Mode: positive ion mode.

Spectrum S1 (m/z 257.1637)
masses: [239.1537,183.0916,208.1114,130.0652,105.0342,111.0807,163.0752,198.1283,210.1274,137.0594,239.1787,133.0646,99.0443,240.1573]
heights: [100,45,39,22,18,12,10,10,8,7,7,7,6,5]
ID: Likely formula C16H20N2O ([M+H]+, ion C16H21N2O+). Confidence 0.98. Eluted at 7.4 min.
Annotated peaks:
m/z 105.0342 C7H5O+
m/z 111.0807 C7H11O+
m/z 130.0652 C9H8N+
m/z 133.0646 C9H9O+
m/z 183.0916 C12H11N2+ loss of C4H10O
m/z 198.1283 C14H16N+ loss of C2H5NO
m/z 208.1114 C15H14N+ loss of CH7NO
m/z 210.1274 C15H16N+ loss of CH5NO
m/z 239.1537 C16H19N2+ loss of H2O

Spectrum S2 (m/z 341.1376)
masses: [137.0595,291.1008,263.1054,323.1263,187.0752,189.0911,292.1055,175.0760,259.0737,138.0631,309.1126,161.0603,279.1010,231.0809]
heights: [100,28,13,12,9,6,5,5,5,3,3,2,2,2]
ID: Ion formula C20H21O5+; adduct and structure open. Confidence 1.00. Eluted at 7.9 min.
Annotated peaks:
m/z 137.0595 C8H9O2+
m/z 175.0760 C11H11O2+
m/z 187.0752 C12H11O2+
m/z 189.0911 C12H13O2+
m/z 263.1054 C18H15O2+ loss of C2H6O3
m/z 291.1008 C19H15O3+ loss of CH6O2
m/z 323.1263 C20H19O4+ loss of H2O

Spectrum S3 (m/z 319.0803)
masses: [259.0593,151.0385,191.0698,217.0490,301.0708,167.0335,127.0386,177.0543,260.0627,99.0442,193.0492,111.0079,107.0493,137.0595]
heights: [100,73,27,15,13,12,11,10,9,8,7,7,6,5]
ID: [M+H]+ of C16H14O7. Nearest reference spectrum Octoketide 4b, c12c(C)cc(O)cc1OC(O)(Cc1cc(=O)cc(O)o1)CC2=O; the fit is partial, so an isomer is as likely. Compound class: Benzopyrans. Eluted at 8.0 min.
Annotated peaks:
m/z 111.0079 C5H3O3+
m/z 127.0386 C6H7O3+
m/z 151.0385 C8H7O3+
m/z 191.0698 C11H11O3+
m/z 193.0492 C10H9O4+
m/z 217.0490 C12H9O4+
m/z 259.0593 C14H11O5+ loss of C2H4O2
m/z 301.0708 C16H13O6+ loss of H2O

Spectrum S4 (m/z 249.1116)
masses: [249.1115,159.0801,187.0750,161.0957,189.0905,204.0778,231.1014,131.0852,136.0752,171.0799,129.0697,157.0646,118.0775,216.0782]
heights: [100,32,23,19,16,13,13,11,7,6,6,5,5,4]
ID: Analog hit: 1-[3-hydroxy-2-(2-hydroxypropan-2-yl)-2,3-dihydro-1-benzofuran-5-yl]ethanone | CC(=O)c1ccc2c(c1)C(O)C(C(C)(C)O)O2 | [M+H-H2O]+ | delta +30.0106 | +CH2O. Ion formula C14H17O4+. The scaffold is a hypothesis. Eluted at 7.7 min.
Annotated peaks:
m/z 129.0697 C10H9+
m/z 131.0852 C10H11+
m/z 157.0646 C11H9O+ loss of C3H8O3
m/z 159.0801 C11H11O+ loss of C3H6O3
m/z 161.0957 C11H13O+ loss of C3H4O3
m/z 171.0799 C12H11O+ loss of C2H6O3
m/z 187.0750 C12H11O2+ loss of C2H6O2
m/z 189.0905 C12H13O2+ loss of C2H4O2
m/z 204.0778 C12H12O3+•
m/z 216.0782 C13H12O3+•
m/z 231.1014 C14H15O3+ loss of H2O
m/z 249.1115 C14H17O4+ (precursor)

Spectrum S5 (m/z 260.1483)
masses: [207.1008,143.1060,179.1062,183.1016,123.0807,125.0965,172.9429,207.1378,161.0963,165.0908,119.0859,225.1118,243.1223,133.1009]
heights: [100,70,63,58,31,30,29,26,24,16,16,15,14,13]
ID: Ion formula C12H22NO5+; adduct and structure open. Confidence 1.00. Eluted at 7.8 min.
Annotated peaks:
m/z 119.0859 C9H11+
m/z 123.0807 C8H11O+
m/z 125.0965 C8H13O+
m/z 133.1009 C10H13+
m/z 143.1060 C8H15O2+
m/z 161.0963 C11H13O+ loss of CH9NO4
m/z 165.0908 C10H13O2+ loss of C2H9NO3
m/z 179.1062 C11H15O2+ loss of CH7NO3
m/z 183.1016 C10H15O3+ loss of C2H7NO2
m/z 207.1008 C12H15O3+ loss of 2 H2O + NH3
m/z 225.1118 C12H17O4+ loss of H2O + NH3
m/z 243.1223 C12H19O5+ loss of NH3

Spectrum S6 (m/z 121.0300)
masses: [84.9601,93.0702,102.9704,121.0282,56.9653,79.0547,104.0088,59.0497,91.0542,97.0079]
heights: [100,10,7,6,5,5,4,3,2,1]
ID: Unassigned. Eluted at 4.2 min.

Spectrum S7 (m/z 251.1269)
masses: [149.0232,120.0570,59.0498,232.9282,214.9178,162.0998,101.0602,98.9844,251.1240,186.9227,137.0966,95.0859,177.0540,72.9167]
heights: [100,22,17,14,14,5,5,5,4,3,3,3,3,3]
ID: Likely formula C14H18O4 ([M+H]+, ion C14H19O4+). Likely class: Benzene and substituted derivatives. Confidence 0.97. Eluted at 5.2 min.
Structure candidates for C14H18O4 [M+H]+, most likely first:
Dipropyl phthalate, CCCOC(=O)c1ccccc1C(=O)OCCC, p=14%
2-O-butyl 1-O-ethyl benzene-1,2-dicarboxylate, CCCCOC(=O)c1ccccc1C(=O)OCC, p=7%
Diisopropyl phthalate, CC(C)OC(=O)c1ccccc1C(=O)OC(C)C, p=4%
other, p=75%
Annotated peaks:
m/z 59.0498 C3H7O+
m/z 101.0602 C5H9O2+
m/z 120.0570 C8H8O+•
m/z 149.0232 C8H5O3+

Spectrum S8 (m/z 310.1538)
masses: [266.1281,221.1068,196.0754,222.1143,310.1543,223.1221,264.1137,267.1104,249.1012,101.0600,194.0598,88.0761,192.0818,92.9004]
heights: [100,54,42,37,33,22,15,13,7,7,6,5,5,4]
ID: Ion formula C18H20N3O2+; adduct and structure open. Confidence 0.99. Eluted at 6.9 min.
Annotated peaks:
m/z 88.0761 C4H10NO+
m/z 101.0600 C5H9O2+
m/z 194.0598 C13H8NO+
m/z 196.0754 C13H10NO+
m/z 221.1068 C15H13N2+ loss of C3H7NO2
m/z 222.1143 C15H14N2+•
m/z 223.1221 C15H15N2+ loss of C3H5NO2
m/z 249.1012 C16H13N2O+ loss of C2H7NO
m/z 264.1137 C16H14N3O+ loss of C2H6O
m/z 266.1281 C16H16N3O+ loss of C2H4O
m/z 310.1543 C18H20N3O2+ (precursor)

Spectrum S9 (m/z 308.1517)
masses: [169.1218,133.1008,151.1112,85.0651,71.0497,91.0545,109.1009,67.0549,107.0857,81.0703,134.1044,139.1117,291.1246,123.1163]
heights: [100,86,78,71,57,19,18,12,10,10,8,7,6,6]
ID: Ion formula C13H26NO5S+; adduct and structure open. Likely class: Carboxylic acids and derivatives. Confidence 0.98. Eluted at 7.3 min.
Annotated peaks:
m/z 67.0549 C5H7+
m/z 71.0497 C4H7O+
m/z 81.0703 C6H9+
m/z 85.0651 C5H9O+
m/z 91.0545 C7H7+
m/z 107.0857 C8H11+
m/z 109.1009 C8H13+
m/z 123.1163 C9H15+
m/z 133.1008 C10H13+
m/z 139.1117 C9H15O+
m/z 151.1112 C10H15O+
m/z 169.1218 C10H17O2+
m/z 291.1246 C13H23O5S+ loss of NH3

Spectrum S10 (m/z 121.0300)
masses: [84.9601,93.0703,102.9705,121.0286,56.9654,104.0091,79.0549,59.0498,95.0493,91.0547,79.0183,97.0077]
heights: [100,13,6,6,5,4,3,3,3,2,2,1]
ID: No confident match or formula. Eluted at 6.0 min.

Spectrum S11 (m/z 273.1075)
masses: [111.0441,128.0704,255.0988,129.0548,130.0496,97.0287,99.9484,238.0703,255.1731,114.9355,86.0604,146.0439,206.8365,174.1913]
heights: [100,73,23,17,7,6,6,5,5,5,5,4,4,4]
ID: Likely formula C11H16N2O6 ([M+H]+, ion C11H17N2O6+). Likely class: Carboxylic acids and derivatives. Confidence 0.74. Eluted at 2.2 min.
Annotated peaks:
m/z 86.0604 C4H8NO+
m/z 97.0287 C5H5O2+
m/z 111.0441 C6H7O2+
m/z 128.0704 C6H10NO2+
m/z 129.0548 C6H9O3+
m/z 130.0496 C5H8NO3+
m/z 146.0439 C5H8NO4+
m/z 238.0703 C11H12NO5+ loss of H2O + NH3
m/z 255.0988 C11H15N2O5+ loss of H2O

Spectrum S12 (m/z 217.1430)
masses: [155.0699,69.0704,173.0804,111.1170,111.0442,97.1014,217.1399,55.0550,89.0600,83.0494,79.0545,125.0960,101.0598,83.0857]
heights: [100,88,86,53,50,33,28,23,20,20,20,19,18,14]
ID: Likely formula C11H20O4 ([M+H]+, ion C11H21O4+). Confidence 0.94. Eluted at 7.6 min.
Annotated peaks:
m/z 55.0550 C4H7+
m/z 69.0704 C5H9+
m/z 79.0545 C6H7+
m/z 83.0494 C5H7O+
m/z 83.0857 C6H11+
m/z 89.0600 C4H9O2+
m/z 97.1014 C7H13+
m/z 101.0598 C5H9O2+
m/z 111.0442 C6H7O2+
m/z 111.1170 C8H15+
m/z 125.0960 C8H13O+ loss of C3H8O3
m/z 155.0699 C8H11O3+ loss of C3H10O
m/z 173.0804 C8H13O4+ loss of C3H8

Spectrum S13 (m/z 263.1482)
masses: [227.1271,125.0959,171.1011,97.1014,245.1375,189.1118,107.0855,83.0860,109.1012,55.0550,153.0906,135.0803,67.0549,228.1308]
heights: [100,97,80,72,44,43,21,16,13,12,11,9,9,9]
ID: [M+H]+ of C12H22O6. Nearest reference: MG 9:1;O2; the fit is partial. Compound class: monoacylglycerol. Eluted at 7.9 min.
Annotated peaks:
m/z 55.0550 C4H7+
m/z 67.0549 C5H7+
m/z 83.0860 C6H11+
m/z 97.1014 C7H13+
m/z 107.0855 C8H11+
m/z 109.1012 C8H13+
m/z 125.0959 C8H13O+
m/z 135.0803 C9H11O+
m/z 153.0906 C9H13O2+
m/z 171.1011 C9H15O3+ loss of C3H8O3
m/z 189.1118 C9H17O4+ loss of C3H6O2
m/z 227.1271 C12H19O4+ loss of 2 H2O
m/z 245.1375 C12H21O5+ loss of H2O

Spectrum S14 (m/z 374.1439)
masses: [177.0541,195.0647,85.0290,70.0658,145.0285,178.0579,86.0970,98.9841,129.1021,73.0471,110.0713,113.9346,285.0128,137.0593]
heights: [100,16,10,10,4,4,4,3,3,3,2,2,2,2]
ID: Likely formula C16H20O9 ([M+NH4]+, ion C16H24NO9+). Likely class: Organooxygen compounds. Confidence 0.96. Eluted at 7.2 min.
Structure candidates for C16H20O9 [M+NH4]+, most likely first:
COc1cc(C=CC(=O)O)ccc1OC1OC(CO)C(O)C(O)C1O, p=45%
Feruloyl Hexoside, COc1cc(C=CC(=O)OC2OC(CO)C(O)C(O)C2O)ccc1O, p=12%
COc1ccc(C=CC(=O)O)cc1OC1OC(CO)C(O)C(O)C1O, p=4%
other, p=39%
Annotated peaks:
m/z 85.0290 C4H5O2+
m/z 145.0285 C9H5O2+
m/z 177.0541 C10H9O3+
m/z 195.0647 C10H11O4+

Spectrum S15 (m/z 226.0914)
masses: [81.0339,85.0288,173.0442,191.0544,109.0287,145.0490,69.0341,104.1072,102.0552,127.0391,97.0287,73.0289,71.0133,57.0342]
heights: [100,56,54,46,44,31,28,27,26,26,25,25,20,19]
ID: Ion formula C7H16NO7+; adduct and structure open. Confidence 1.00. Eluted at 1.8 min.
Annotated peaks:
m/z 57.0342 C3H5O+
m/z 69.0341 C4H5O+
m/z 71.0133 C3H3O2+
m/z 73.0289 C3H5O2+
m/z 81.0339 C5H5O+
m/z 85.0288 C4H5O2+
m/z 97.0287 C5H5O2+
m/z 109.0287 C6H5O2+
m/z 127.0391 C6H7O3+ loss of CH9NO4
m/z 145.0490 C6H9O4+ loss of CH7NO3
m/z 173.0442 C7H9O5+ loss of 2 H2O + NH3
m/z 191.0544 C7H11O6+ loss of H2O + NH3

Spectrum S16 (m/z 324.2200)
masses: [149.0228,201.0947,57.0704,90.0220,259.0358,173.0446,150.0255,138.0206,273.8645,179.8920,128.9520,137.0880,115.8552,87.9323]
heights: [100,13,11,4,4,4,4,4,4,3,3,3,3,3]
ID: Unassigned. Eluted at 3.8 min.

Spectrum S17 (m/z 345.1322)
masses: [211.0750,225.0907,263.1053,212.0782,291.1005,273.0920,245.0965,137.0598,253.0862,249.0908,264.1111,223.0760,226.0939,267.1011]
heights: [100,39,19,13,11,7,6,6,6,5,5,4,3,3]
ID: Likely formula C19H20O6 ([M+H]+, ion C19H21O6+). Confidence 0.97. Eluted at 7.9 min.
Structure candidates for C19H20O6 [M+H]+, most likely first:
carpinontriol B, O=C1CCc2ccc(O)c(c2)-c2cc(ccc2O)CC(O)C(O)C1O, p=13%
Carpinontriol A, O=C1CC(O)C(O)Cc2ccc(O)c(c2)-c2cc(ccc2O)CC1O, p=11%
O=C1CC(O)Cc2ccc(O)c(c2)-c2cc(ccc2O)CC(O)C1O, p=4%
other, p=72%
Annotated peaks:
m/z 137.0598 C8H9O2+
m/z 211.0750 C14H11O2+
m/z 223.0760 C15H11O2+
m/z 225.0907 C15H13O2+
m/z 245.0965 C18H13O+
m/z 249.0908 C17H13O2+ loss of C2H8O4
m/z 253.0862 C16H13O3+ loss of C3H8O3
m/z 263.1053 C18H15O2+ loss of CH6O4
m/z 273.0920 C19H13O2+ loss of H8O4
m/z 291.1005 C19H15O3+ loss of 3 H2O

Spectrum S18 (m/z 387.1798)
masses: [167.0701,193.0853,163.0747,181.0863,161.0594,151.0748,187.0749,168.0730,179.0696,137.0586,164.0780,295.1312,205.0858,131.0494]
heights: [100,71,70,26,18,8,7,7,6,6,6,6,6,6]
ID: Ion formula C22H27O6+; adduct and structure open. Confidence 0.95. Eluted at 7.7 min.
Structure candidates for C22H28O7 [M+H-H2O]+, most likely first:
COCC=Cc1ccc(OC(CO)Cc2cc(OC)c(O)c(OC)c2)c(OC)c1 (in silico), p=12%
COCC=Cc1ccc(OC(COC)C(O)c2ccc(O)c(OC)c2)c(OC)c1, p=8%
other, p=80%
Annotated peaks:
m/z 131.0494 C9H7O+
m/z 151.0748 C9H11O2+
m/z 161.0594 C10H9O2+
m/z 163.0747 C10H11O2+
m/z 167.0701 C9H11O3+
m/z 179.0696 C10H11O3+
m/z 181.0863 C10H13O3+
m/z 187.0749 C12H11O2+
m/z 193.0853 C11H13O3+
m/z 205.0858 C12H13O3+
m/z 295.1312 C19H19O3+ loss of C3H8O3

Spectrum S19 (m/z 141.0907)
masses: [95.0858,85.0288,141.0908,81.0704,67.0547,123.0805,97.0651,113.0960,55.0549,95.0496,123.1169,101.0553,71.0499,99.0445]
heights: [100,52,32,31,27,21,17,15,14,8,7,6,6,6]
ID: Ion formula C8H13O2+; adduct and structure open. Confidence 1.00. Eluted at 8.0 min.
Annotated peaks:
m/z 55.0549 C4H7+ loss of C4H6O2
m/z 67.0547 C5H7+ loss of C3H6O2
m/z 71.0499 C4H7O+ loss of C4H6O
m/z 81.0704 C6H9+ loss of C2H4O2
m/z 85.0288 C4H5O2+ loss of C4H8
m/z 95.0496 C6H7O+ loss of C2H6O
m/z 95.0858 C7H11+ loss of CH2O2
m/z 97.0651 C6H9O+ loss of C2H4O
m/z 99.0445 C5H7O2+ loss of C3H6
m/z 113.0960 C7H13O+ loss of CO
m/z 123.0805 C8H11O+ loss of H2O
m/z 141.0908 C8H13O2+ (precursor)

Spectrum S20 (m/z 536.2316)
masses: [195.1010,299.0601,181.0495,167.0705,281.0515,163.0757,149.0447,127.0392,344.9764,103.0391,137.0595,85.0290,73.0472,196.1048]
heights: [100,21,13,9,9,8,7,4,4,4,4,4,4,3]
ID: Likely formula C23H34O13 ([M+NH4]+, ion C23H38NO13+). Confidence 0.99. Eluted at 7.6 min.
Annotated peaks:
m/z 127.0392 C6H7O3+
m/z 149.0447 C5H9O5+
m/z 163.0757 C10H11O2+
m/z 167.0705 C9H11O3+
m/z 181.0495 C9H9O4+
m/z 195.1010 C11H15O3+
m/z 281.0515 C9H13O10+
m/z 299.0601 C9H15O11+

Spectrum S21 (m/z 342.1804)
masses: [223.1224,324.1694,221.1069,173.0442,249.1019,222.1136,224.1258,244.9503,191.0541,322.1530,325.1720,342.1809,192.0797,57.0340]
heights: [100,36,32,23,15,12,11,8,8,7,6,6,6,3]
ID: Likely formula C19H23N3O3 ([M+H]+, ion C19H24N3O3+). Likely class: Ergoline and derivatives. Confidence 0.95. Eluted at 2.5 min.
Annotated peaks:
m/z 192.0797 C14H10N+
m/z 221.1069 C15H13N2+
m/z 223.1224 C15H15N2+
m/z 249.1019 C16H13N2O+ loss of C3H11NO2
m/z 324.1694 C19H22N3O2+ loss of H2O
m/z 342.1809 C19H24N3O3+ (precursor)

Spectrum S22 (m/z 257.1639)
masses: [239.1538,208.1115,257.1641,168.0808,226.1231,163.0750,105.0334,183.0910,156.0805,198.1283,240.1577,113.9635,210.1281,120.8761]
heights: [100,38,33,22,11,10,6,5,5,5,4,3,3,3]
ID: Tentative: Chanoclavine-I (C16H20N2O, [M+H]+), CNC1Cc2c[nH]c3cccc(c23)C1C=C(C)CO, or a close isomer. Class: Ergoline and derivatives. Eluted at 4.7 min.
Annotated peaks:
m/z 156.0805 C11H10N+
m/z 168.0808 C12H10N+ loss of C4H11NO
m/z 183.0910 C12H11N2+ loss of C4H10O
m/z 198.1283 C14H16N+ loss of C2H5NO
m/z 208.1115 C15H14N+ loss of CH7NO
m/z 226.1231 C15H16NO+ loss of CH5N
m/z 239.1538 C16H19N2+ loss of H2O
m/z 257.1641 C16H21N2O+ (precursor)

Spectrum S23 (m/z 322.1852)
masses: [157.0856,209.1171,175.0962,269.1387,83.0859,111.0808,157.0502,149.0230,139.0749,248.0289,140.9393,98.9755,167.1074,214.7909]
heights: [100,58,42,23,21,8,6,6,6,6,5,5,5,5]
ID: Likely formula C14H24O7 ([M+NH4]+, ion C14H28NO7+). Confidence 0.94. Eluted at 7.7 min.
Annotated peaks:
m/z 83.0859 C6H11+
m/z 111.0808 C7H11O+
m/z 139.0749 C8H11O2+
m/z 149.0230 C8H5O3+
m/z 157.0502 C7H9O4+
m/z 157.0856 C8H13O3+
m/z 167.1074 C10H15O2+
m/z 175.0962 C8H15O4+
m/z 209.1171 C12H17O3+
m/z 269.1387 C14H21O5+ loss of 2 H2O + NH3

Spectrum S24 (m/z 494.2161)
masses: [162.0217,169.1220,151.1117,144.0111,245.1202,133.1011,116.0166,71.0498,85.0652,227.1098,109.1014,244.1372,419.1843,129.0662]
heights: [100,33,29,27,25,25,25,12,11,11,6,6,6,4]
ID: Likely formula C20H35N3O9S ([M+H]+, ion C20H36N3O9S+). Likely class: Carboxylic acids and derivatives. Confidence 0.92. Eluted at 7.5 min.
Structure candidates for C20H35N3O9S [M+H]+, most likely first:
NC(CCC(=O)NC(CSC(CCCCCCCO)CC(=O)O)C(=O)NCC(=O)O)C(=O)O (in silico), p=18%
other, p=82%
Annotated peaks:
m/z 71.0498 C4H7O+
m/z 85.0652 C5H9O+
m/z 109.1014 C8H13+
m/z 116.0166 C4H6NOS+
m/z 129.0662 C5H9N2O2+
m/z 133.1011 C10H13+
m/z 144.0111 C5H6NO2S+
m/z 151.1117 C10H15O+
m/z 162.0217 C5H8NO3S+
m/z 169.1220 C10H17O2+
m/z 227.1098 C12H19O2S+
m/z 244.1372 C12H22NO2S+
m/z 245.1202 C12H21O3S+
m/z 419.1843 C18H31N2O7S+ loss of C2H5NO2

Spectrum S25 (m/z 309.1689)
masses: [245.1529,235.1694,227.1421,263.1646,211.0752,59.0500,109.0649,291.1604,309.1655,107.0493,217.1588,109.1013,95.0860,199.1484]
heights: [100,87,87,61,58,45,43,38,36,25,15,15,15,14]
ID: Likely formula C17H24O5 ([M+H]+, ion C17H25O5+). Confidence 0.73. Eluted at 8.0 min.
Annotated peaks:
m/z 59.0500 C3H7O+
m/z 95.0860 C7H11+
m/z 107.0493 C7H7O+
m/z 109.0649 C7H9O+
m/z 109.1013 C8H13+
m/z 199.1484 C15H19+
m/z 211.0752 C14H11O2+ loss of C3H14O3
m/z 217.1588 C15H21O+ loss of C2H4O4
m/z 227.1421 C16H19O+ loss of CH6O4
m/z 235.1694 C15H23O2+ loss of C2H2O3
m/z 245.1529 C16H21O2+ loss of CH2O2 + H2O
m/z 263.1646 C16H23O3+ loss of CH2O2
m/z 291.1604 C17H23O4+ loss of H2O

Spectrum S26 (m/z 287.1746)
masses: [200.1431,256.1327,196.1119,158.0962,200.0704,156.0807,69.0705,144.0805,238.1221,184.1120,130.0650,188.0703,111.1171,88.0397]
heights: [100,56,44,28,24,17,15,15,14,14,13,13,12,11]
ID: Likely formula C17H22N2O2 ([M+H]+, ion C17H23N2O2+). Confidence 0.98. Eluted at 7.9 min.
Structure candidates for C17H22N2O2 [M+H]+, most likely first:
CNC(Cc1c[nH]c2cccc(CC=C(C)C)c12)C(=O)O, p=27%
CC(C)=CCC12CC(C(=O)O)N(C)C1Nc1ccccc12 (in silico), p=5%
other, p=68%
Annotated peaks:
m/z 69.0705 C5H9+
m/z 88.0397 C3H6NO2+
m/z 111.1171 C8H15+
m/z 130.0650 C9H8N+
m/z 144.0805 C10H10N+
m/z 156.0807 C11H10N+
m/z 158.0962 C11H12N+
m/z 184.1120 C13H14N+
m/z 188.0703 C11H10NO2+ loss of C6H13N
m/z 196.1119 C14H14N+ loss of C3H9NO2
m/z 200.0704 C12H10NO2+ loss of C5H13N
m/z 200.1431 C14H18N+ loss of C3H5NO2
m/z 238.1221 C16H16NO+ loss of CH7NO
m/z 256.1327 C16H18NO2+ loss of CH5N

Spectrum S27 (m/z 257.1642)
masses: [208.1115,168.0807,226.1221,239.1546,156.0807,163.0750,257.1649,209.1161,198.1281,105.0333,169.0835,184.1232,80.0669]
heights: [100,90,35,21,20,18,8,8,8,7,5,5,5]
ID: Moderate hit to Chanoclavine-I, CNC1Cc2c[nH]c3cccc(c23)C1C=C(C)CO; C16H20N2O as [M+H]+. The formula is firmer than the structure. Belongs to Ergoline and derivatives. Eluted at 5.5 min.
Annotated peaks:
m/z 156.0807 C11H10N+
m/z 168.0807 C12H10N+ loss of C4H11NO
m/z 198.1281 C14H16N+ loss of C2H5NO
m/z 208.1115 C15H14N+ loss of CH7NO
m/z 226.1221 C15H16NO+ loss of CH5N
m/z 239.1546 C16H19N2+ loss of H2O
m/z 257.1649 C16H21N2O+ (precursor)

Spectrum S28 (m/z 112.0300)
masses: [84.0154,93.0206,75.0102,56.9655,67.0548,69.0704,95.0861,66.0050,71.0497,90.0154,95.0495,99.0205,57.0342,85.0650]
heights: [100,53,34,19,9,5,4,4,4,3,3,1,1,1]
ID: No annotation. Eluted at 2.0 min.

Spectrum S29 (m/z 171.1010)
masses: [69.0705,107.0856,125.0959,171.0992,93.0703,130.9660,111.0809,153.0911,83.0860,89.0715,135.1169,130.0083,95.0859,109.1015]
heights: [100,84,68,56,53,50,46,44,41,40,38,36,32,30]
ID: Unassigned. Eluted at 7.9 min.

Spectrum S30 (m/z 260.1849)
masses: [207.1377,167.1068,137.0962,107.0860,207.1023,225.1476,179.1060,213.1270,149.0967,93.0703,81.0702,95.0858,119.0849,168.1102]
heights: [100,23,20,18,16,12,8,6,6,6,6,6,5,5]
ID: Likely formula C13H22O4 ([M+NH4]+, ion C13H26NO4+). Confidence 0.94. Eluted at 8.0 min.
Annotated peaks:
m/z 81.0702 C6H9+
m/z 93.0703 C7H9+
m/z 95.0858 C7H11+
m/z 107.0860 C8H11+
m/z 119.0849 C9H11+
m/z 137.0962 C9H13O+
m/z 149.0967 C10H13O+
m/z 167.1068 C10H15O2+ loss of C3H11NO2
m/z 179.1060 C11H15O2+ loss of C2H11NO2
m/z 207.1377 C13H19O2+ loss of 2 H2O + NH3
m/z 225.1476 C13H21O3+ loss of H2O + NH3

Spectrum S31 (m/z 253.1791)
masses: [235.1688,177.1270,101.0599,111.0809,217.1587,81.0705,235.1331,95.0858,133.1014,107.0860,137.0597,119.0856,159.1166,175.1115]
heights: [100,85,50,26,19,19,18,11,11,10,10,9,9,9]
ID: Likely formula C15H24O3 ([M+H]+, ion C15H25O3+). Confidence 0.91. Eluted at 7.9 min.
Annotated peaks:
m/z 81.0705 C6H9+
m/z 95.0858 C7H11+
m/z 101.0599 C5H9O2+
m/z 107.0860 C8H11+
m/z 111.0809 C7H11O+
m/z 119.0856 C9H11+
m/z 133.1014 C10H13+
m/z 137.0597 C8H9O2+
m/z 159.1166 C12H15+ loss of C3H10O3
m/z 175.1115 C12H15O+ loss of C3H10O2
m/z 177.1270 C12H17O+ loss of C3H8O2
m/z 217.1587 C15H21O+ loss of 2 H2O
m/z 235.1688 C15H23O2+ loss of H2O

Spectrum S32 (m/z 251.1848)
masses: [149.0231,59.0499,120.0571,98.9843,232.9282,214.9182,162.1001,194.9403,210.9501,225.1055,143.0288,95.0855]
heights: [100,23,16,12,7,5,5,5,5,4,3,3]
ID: Unassigned. Eluted at 3.4 min.

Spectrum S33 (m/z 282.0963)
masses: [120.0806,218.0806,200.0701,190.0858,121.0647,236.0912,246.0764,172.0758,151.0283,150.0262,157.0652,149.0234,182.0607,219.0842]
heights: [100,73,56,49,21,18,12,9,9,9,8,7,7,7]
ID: Likely formula C13H15NO6 ([M+H]+, ion C13H16NO6+). Likely class: Carboxylic acids and derivatives. Confidence 0.96. Eluted at 7.8 min.
Structure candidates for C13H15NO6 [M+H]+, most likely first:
O=C(O)CC(O)C(=O)NC(Cc1ccccc1)C(=O)O (in silico), p=15%
O=C(CC(O)C(=O)O)NC(Cc1ccccc1)C(=O)O (in silico), p=7%
other, p=78%
Annotated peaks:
m/z 120.0806 C8H10N+
m/z 121.0647 C8H9O+
m/z 149.0234 C8H5O3+
m/z 157.0652 C11H9O+
m/z 172.0758 C11H10NO+
m/z 182.0607 C12H8NO+
m/z 190.0858 C11H12NO2+ loss of C2H4O4
m/z 200.0701 C12H10NO2+ loss of CH6O4
m/z 218.0806 C12H12NO3+ loss of CH2O2 + H2O
m/z 236.0912 C12H14NO4+ loss of CH2O2
m/z 246.0764 C13H12NO4+ loss of 2 H2O

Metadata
Organisms in the study include: Bacteria, Fungi
Acquired on: Q Exactive Plus
This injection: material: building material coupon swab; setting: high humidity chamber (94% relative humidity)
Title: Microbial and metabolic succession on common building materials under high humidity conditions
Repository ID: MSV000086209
